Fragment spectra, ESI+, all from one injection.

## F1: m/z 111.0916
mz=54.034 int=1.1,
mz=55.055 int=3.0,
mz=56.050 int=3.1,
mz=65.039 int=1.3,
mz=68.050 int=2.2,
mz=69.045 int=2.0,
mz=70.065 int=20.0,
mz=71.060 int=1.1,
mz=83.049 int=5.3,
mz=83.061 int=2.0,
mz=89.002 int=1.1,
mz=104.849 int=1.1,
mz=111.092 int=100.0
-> Ion formula C6H11N2+; adduct and structure open. Retention time: 681 s.
Peak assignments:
54.034 = C3H4N+
55.055 = C4H7+
56.050 = C3H6N+
65.039 = C5H5+
68.050 = C4H6N+
69.045 = C3H5N2+
70.065 = C4H8N+
71.060 = C3H7N2+
83.061 = C4H7N2+
111.092 = C6H11N2+ (precursor)

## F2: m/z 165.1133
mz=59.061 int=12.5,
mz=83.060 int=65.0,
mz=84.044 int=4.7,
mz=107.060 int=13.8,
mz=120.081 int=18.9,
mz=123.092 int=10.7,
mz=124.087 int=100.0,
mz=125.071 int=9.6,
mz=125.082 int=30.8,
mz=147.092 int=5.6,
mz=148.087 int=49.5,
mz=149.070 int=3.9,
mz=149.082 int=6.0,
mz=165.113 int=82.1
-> Ion formula C8H13N4+; adduct and structure open. Retention time: 555 s.
Peak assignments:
59.061 = C2H7N2+
83.060 = C4H7N2+
107.060 = C6H7N2+
123.092 = C7H11N2+
124.087 = C6H10N3+
125.082 = C5H9N4+
148.087 = C8H10N3+
149.082 = C7H9N4+
165.113 = C8H13N4+ (precursor)

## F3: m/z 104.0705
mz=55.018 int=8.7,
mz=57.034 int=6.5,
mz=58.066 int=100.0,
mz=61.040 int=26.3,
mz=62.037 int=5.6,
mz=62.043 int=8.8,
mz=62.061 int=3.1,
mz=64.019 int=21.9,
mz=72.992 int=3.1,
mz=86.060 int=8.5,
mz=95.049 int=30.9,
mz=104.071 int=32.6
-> C4H10NO2+; most likely C4H9NO2 as [M+H]+. No structure assigned. Class: Carboxylic acids and derivatives. Retention time: 682 s.
Peak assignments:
55.018 = C3H3O+
57.034 = C3H5O+
58.066 = C3H8N+
86.060 = C4H8NO+
104.071 = C4H10NO2+ (precursor)
Candidates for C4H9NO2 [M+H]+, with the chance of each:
2-aminobutyric acid, CCC(N)C(=O)O 0.42
Dimethylglycine, CN(C)CC(=O)O 0.08
none of these 0.50

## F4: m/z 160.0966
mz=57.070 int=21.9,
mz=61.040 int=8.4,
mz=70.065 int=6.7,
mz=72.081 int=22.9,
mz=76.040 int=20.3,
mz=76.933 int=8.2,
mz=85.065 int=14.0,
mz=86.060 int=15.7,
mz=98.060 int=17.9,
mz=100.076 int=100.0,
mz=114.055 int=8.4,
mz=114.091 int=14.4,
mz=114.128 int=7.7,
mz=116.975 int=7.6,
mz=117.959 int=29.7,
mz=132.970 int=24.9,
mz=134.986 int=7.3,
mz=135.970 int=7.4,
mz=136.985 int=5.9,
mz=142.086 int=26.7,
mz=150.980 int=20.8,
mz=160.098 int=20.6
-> C7H14NO3+; most likely C7H13NO3 as [M+H]+. No structure assigned. Retention time: 481 s.
Peak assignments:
57.070 = C4H9+
70.065 = C4H8N+
72.081 = C4H10N+
76.040 = C2H6NO2+
85.065 = C5H9O+
86.060 = C4H8NO+
98.060 = C5H8NO+
100.076 = C5H10NO+
114.055 = C5H8NO2+
114.091 = C6H12NO+
142.086 = C7H12NO2+
160.098 = C7H14NO3+ (precursor)
Candidates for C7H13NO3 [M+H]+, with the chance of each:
Gly-C5:0, CCCCC(=O)NCC(=O)O 0.17
Isovalerylglycine, CC(C)CC(=O)NCC(=O)O 0.05
2-methylbutyrylglycine, CCC(C)C(=O)NCC(=O)O 0.03
none of these 0.75

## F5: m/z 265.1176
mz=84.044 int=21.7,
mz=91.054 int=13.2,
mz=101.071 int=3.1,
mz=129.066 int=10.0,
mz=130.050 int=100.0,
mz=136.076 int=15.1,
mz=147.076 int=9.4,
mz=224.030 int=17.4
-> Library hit: Phenylacetylglutamine; C13H16N2O4; [M+H]+; NC(=O)CCC(NC(=O)Cc1ccccc1)C(=O)O. (Organic acids and derivatives / Carboxylic acids and derivatives). Retention time: 562 s.
Peak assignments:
84.044 = C4H6NO+
91.054 = C7H7+ benzyl/tropylium
101.071 = C4H9N2O+
129.066 = C5H9N2O2+
130.050 = C5H8NO3+ from *C(CCC(N)=O)C(=O)O
136.076 = C8H10NO+ from *NC(=O)Cc1ccccc1
147.076 = C5H11N2O3+ from *NC(CCC(N)=O)C(=O)O

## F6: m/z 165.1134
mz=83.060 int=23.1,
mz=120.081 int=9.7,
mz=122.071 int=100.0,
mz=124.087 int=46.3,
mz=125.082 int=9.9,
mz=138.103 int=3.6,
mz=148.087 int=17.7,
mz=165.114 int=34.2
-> Ion formula C8H13N4+; adduct and structure open. Retention time: 653 s.
Peak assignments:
83.060 = C4H7N2+
122.071 = C6H8N3+
124.087 = C6H10N3+
125.082 = C5H9N4+
148.087 = C8H10N3+
165.114 = C8H13N4+ (precursor)

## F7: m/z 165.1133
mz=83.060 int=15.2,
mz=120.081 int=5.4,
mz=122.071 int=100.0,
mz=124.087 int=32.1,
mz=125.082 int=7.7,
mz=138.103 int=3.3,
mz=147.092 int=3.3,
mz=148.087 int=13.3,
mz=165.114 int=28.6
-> Ion formula C8H13N4+; adduct and structure open. Retention time: 615 s.
Peak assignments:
83.060 = C4H7N2+
122.071 = C6H8N3+
124.087 = C6H10N3+
125.082 = C5H9N4+
148.087 = C8H10N3+
165.114 = C8H13N4+ (precursor)

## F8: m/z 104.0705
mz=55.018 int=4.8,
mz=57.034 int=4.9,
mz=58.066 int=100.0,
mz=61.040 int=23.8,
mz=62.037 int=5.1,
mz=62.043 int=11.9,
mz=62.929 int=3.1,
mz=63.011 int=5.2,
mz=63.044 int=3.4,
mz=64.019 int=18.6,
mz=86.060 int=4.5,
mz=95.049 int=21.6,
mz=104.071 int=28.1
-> C4H10NO2+; most likely C4H9NO2 as [M+H]+. No structure assigned. Class: Carboxylic acids and derivatives. Retention time: 649 s.
Peak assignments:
55.018 = C3H3O+
57.034 = C3H5O+
58.066 = C3H8N+
86.060 = C4H8NO+
104.071 = C4H10NO2+ (precursor)
Candidates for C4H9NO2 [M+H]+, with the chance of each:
2-aminobutyric acid, CCC(N)C(=O)O 0.43
Dimethylglycine, CN(C)CC(=O)O 0.08
none of these 0.49

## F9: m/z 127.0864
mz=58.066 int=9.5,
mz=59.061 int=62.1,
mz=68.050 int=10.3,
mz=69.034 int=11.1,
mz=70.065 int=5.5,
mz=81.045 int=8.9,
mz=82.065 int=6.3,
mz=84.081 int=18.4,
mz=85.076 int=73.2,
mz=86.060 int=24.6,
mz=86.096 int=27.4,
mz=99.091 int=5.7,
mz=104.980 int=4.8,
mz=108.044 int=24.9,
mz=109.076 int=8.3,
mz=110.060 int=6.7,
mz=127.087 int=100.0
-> Ion formula C6H11N2O+; adduct and structure open. Retention time: 584 s.
Peak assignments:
58.066 = C3H8N+
59.061 = C2H7N2+
68.050 = C4H6N+
69.034 = C4H5O+
70.065 = C4H8N+
81.045 = C4H5N2+
82.065 = C5H8N+
84.081 = C5H10N+
85.076 = C4H9N2+
86.060 = C4H8NO+
99.091 = C5H11N2+
109.076 = C6H9N2+
110.060 = C6H8NO+
127.087 = C6H11N2O+ (precursor)

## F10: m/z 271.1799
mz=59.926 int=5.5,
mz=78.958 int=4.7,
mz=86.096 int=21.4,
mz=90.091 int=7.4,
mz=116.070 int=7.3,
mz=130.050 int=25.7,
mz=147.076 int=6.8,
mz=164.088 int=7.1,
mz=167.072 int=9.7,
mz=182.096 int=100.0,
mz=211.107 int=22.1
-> Doxylamine, CN(C)CCOC(C)(c1ccccc1)c1ccccn1 or a close isomer (C17H22N2O, [M+H]+). Retention time: 486 s.
Peak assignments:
86.096 = C5H12N+
90.091 = C4H12NO+
182.096 = C13H12N+
Candidates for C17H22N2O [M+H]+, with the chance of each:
Doxylamine, CN(C)CCOC(C)(c1ccccc1)c1ccccn1 0.43
none of these 0.57

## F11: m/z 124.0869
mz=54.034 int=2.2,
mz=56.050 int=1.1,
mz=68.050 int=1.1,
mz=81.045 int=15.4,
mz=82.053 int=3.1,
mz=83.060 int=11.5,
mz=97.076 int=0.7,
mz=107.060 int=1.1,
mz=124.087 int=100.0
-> Ion formula C6H10N3+; adduct and structure open. Retention time: 673 s.
Peak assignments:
54.034 = C3H4N+
56.050 = C3H6N+
68.050 = C4H6N+
81.045 = C4H5N2+
83.060 = C4H7N2+
97.076 = C5H9N2+
107.060 = C6H7N2+
124.087 = C6H10N3+ (precursor)

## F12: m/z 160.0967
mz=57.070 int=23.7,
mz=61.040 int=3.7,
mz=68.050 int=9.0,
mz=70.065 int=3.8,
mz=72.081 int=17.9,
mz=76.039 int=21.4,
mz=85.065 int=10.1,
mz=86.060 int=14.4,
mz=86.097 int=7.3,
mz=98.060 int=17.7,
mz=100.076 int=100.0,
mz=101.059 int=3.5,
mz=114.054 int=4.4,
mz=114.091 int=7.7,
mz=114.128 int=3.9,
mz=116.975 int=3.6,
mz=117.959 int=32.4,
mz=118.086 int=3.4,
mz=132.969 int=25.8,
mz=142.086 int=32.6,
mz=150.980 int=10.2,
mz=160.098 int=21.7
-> C7H14NO3+; most likely C7H13NO3 as [M+H]+. No structure assigned. Retention time: 511 s.
Peak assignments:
57.070 = C4H9+
68.050 = C4H6N+
72.081 = C4H10N+
76.039 = C2H6NO2+
85.065 = C5H9O+
86.060 = C4H8NO+
86.097 = C5H12N+
98.060 = C5H8NO+
100.076 = C5H10NO+
114.054 = C5H8NO2+
114.091 = C6H12NO+
142.086 = C7H12NO2+
160.098 = C7H14NO3+ (precursor)
Candidates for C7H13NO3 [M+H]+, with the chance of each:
Gly-C5:0, CCCCC(=O)NCC(=O)O 0.17
Isovalerylglycine, CC(C)CC(=O)NCC(=O)O 0.05
2-methylbutyrylglycine, CCC(C)C(=O)NCC(=O)O 0.03
none of these 0.75

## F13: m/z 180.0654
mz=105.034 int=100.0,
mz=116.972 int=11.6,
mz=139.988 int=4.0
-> Ion formula C9H10NO3+; adduct and structure open. Class: Benzene and substituted derivatives. Retention time: 646 s.
Peak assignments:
105.034 = C7H5O+

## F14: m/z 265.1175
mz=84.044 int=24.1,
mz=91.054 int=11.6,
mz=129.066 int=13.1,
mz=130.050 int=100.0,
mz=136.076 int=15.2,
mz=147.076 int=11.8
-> Neutral formula C13H16N2O4 ([M+H]+); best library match Phenylacetylglutamine, SMILES NC(=O)CCC(NC(=O)Cc1ccccc1)C(=O)O. Class: Organic acids and derivatives / Carboxylic acids and derivatives. Retention time: 501 s.
Peak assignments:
84.044 = C4H6NO+
91.054 = C7H7+ benzyl/tropylium
129.066 = C5H9N2O2+
130.050 = C5H8NO3+ from *C(CCC(N)=O)C(=O)O
136.076 = C8H10NO+ from *NC(=O)Cc1ccccc1
147.076 = C5H11N2O3+ from *NC(CCC(N)=O)C(=O)O

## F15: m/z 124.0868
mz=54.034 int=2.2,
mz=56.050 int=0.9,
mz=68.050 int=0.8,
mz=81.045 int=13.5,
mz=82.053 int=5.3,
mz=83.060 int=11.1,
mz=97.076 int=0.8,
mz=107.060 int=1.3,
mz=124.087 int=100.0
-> Ion formula C6H10N3+; adduct and structure open. Retention time: 642 s.
Peak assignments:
54.034 = C3H4N+
56.050 = C3H6N+
68.050 = C4H6N+
81.045 = C4H5N2+
83.060 = C4H7N2+
97.076 = C5H9N2+
107.060 = C6H7N2+
124.087 = C6H10N3+ (precursor)

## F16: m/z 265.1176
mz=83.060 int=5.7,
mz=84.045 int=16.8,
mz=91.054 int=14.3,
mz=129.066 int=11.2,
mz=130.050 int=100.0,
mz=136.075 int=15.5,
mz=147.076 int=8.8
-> [M+H]+ of Phenylacetylglutamine (C13H16N2O4); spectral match. NC(=O)CCC(NC(=O)Cc1ccccc1)C(=O)O. (Organic acids and derivatives > Carboxylic acids and derivatives). Retention time: 471 s.
Peak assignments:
83.060 = C4H7N2+
84.045 = C4H6NO+
91.054 = C7H7+ benzyl/tropylium
129.066 = C5H9N2O2+
130.050 = C5H8NO3+ from *C(CCC(N)=O)C(=O)O
136.075 = C8H10NO+ from *NC(=O)Cc1ccccc1
147.076 = C5H11N2O3+ from *NC(CCC(N)=O)C(=O)O

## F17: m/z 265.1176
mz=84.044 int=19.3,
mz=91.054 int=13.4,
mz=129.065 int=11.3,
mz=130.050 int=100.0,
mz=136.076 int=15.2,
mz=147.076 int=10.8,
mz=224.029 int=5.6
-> [M+H]+ of Phenylacetylglutamine (C13H16N2O4); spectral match. NC(=O)CCC(NC(=O)Cc1ccccc1)C(=O)O. Retention time: 531 s.
Peak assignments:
84.044 = C4H6NO+
91.054 = C7H7+ benzyl/tropylium
129.065 = C5H9N2O2+
130.050 = C5H8NO3+ from *C(CCC(N)=O)C(=O)O
136.076 = C8H10NO+ from *NC(=O)Cc1ccccc1
147.076 = C5H11N2O3+ from *NC(CCC(N)=O)C(=O)O

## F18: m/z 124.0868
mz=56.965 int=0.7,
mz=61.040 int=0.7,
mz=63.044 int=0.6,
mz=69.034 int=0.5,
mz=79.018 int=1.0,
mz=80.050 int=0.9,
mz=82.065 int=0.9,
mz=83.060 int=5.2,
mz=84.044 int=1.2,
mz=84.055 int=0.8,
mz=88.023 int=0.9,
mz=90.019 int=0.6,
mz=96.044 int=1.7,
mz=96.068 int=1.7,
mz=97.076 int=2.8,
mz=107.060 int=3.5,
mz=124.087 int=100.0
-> Ion formula C6H10N3+; adduct and structure open. Retention time: 461 s.
Peak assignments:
80.050 = C5H6N+
82.065 = C5H8N+
83.060 = C4H7N2+
84.055 = C3H6N3+
97.076 = C5H9N2+
107.060 = C6H7N2+
124.087 = C6H10N3+ (precursor)

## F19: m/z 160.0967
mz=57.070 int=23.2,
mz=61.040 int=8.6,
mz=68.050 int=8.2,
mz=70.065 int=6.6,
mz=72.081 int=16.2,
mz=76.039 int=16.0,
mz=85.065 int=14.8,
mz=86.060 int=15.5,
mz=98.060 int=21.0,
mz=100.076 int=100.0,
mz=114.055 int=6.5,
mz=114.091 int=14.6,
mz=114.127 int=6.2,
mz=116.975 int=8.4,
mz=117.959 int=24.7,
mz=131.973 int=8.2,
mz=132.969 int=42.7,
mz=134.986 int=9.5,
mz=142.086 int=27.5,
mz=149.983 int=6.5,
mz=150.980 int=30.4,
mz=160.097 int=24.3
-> C7H14NO3+; most likely C7H13NO3 as [M+H]+. No structure assigned. Retention time: 450 s.
Peak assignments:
57.070 = C4H9+
68.050 = C4H6N+
70.065 = C4H8N+
72.081 = C4H10N+
76.039 = C2H6NO2+
85.065 = C5H9O+
86.060 = C4H8NO+
98.060 = C5H8NO+
100.076 = C5H10NO+
114.055 = C5H8NO2+
114.091 = C6H12NO+
142.086 = C7H12NO2+
160.097 = C7H14NO3+ (precursor)
Candidates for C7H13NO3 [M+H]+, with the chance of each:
Gly-C5:0, CCCCC(=O)NCC(=O)O 0.17
Isovalerylglycine, CC(C)CC(=O)NCC(=O)O 0.05
2-methylbutyrylglycine, CCC(C)C(=O)NCC(=O)O 0.03
none of these 0.75

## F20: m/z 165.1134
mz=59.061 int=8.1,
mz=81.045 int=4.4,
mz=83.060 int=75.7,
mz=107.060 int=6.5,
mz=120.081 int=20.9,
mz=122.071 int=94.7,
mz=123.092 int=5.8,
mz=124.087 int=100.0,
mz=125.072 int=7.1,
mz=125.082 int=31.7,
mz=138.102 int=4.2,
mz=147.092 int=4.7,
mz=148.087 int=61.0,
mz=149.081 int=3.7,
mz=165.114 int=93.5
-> Ion formula C8H13N4+; adduct and structure open. Retention time: 585 s.
Peak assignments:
59.061 = C2H7N2+
81.045 = C4H5N2+
83.060 = C4H7N2+
107.060 = C6H7N2+
122.071 = C6H8N3+
123.092 = C7H11N2+
124.087 = C6H10N3+
125.082 = C5H9N4+
138.102 = C7H12N3+
148.087 = C8H10N3+
165.114 = C8H13N4+ (precursor)

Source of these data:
Species: Homo sapiens
MS platform: Q Exactive
Material: urine
Clinical group: no diabetes, overweight
Method: C18 RP-UHPLC, positive mode, Q Exactive
Data set: IIN - Seed Urine Data
